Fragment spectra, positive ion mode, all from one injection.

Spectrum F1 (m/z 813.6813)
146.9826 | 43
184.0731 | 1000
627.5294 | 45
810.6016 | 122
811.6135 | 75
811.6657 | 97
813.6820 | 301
Ion C47H94N2O6P+, likely [M+H]+ of C47H93N2O6P; structure open. Class: Sphingolipids. Estimated probability 0.94. RT = 634 s

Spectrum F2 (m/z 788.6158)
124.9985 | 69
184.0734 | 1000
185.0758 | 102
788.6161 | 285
[M+H]+ of PC 36:1, C44H86NO8P (rule-based lipid annotation). RT = 635 s

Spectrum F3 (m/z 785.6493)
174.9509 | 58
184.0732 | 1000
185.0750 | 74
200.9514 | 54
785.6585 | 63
[M+H]+ of SM 40:2;O2, C45H89N2O6P (rule-based lipid annotation). RT = 636 s

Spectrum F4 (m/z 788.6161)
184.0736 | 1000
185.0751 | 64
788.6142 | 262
Ion C44H87NO8P+, likely [M+H]+ of C44H86NO8P; structure open. Class: Glycerophospholipids. Estimated probability 0.98. RT = 637 s

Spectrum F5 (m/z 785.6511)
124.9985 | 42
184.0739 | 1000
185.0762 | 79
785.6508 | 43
Lipid SM 40:2;O2 (C45H89N2O6P, [M+H]+); chains and positions are not fixed. Estimated probability 0.92. RT = 637 s

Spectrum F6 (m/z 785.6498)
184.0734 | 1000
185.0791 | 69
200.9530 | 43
[M+H]+ of SM 40:2;O2, C45H89N2O6P (rule-based lipid annotation). Sum composition; the individual chains are not resolved. RT = 642 s

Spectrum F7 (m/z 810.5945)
124.9991 | 48
146.9817 | 142
184.0732 | 1000
185.0742 | 44
628.5384 | 43 C37H75NO4P+ loss of C9H10O4
807.6357 | 63
810.5962 | 112 C46H85NO8P+ (precursor)
Ion C46H85NO8P+, likely [M+H]+ of C46H84NO8P; structure open. Class: Glycerophospholipids. Estimated probability 0.94. RT = 650 s

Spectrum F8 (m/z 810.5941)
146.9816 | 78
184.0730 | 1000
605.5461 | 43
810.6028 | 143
Ion C46H85NO8P+, likely [M+H]+ of C46H84NO8P; structure open. Class: Glycerophospholipids. Estimated probability 0.95. RT = 651 s

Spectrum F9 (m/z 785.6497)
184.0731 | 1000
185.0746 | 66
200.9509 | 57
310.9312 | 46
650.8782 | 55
[M+H]+ of SM 40:2;O2, C45H89N2O6P (rule-based lipid annotation). RT = 654 s

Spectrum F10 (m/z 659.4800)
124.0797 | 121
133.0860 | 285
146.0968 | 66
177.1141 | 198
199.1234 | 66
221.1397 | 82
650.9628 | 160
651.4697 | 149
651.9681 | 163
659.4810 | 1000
Unknown. RT = 656 s

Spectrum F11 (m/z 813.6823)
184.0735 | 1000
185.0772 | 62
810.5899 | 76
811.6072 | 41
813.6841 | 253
Ion C47H94N2O6P+, likely [M+H]+ of C47H93N2O6P; structure open. Class: Sphingolipids. Estimated probability 0.94. RT = 663 s

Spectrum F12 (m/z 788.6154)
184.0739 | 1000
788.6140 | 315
Level 3: PC 36:1 | C44H86NO8P | [M+H]+. RT = 666 s

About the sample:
Sample origin: Homo sapiens
Mass spectrometer: maXis
Material: lung tissue
Extract: ethyl acetate:methanol:water 2:2:1
Clinical group: cystic fibrosis
Study: Cystic Fibrosis Human lung tissue
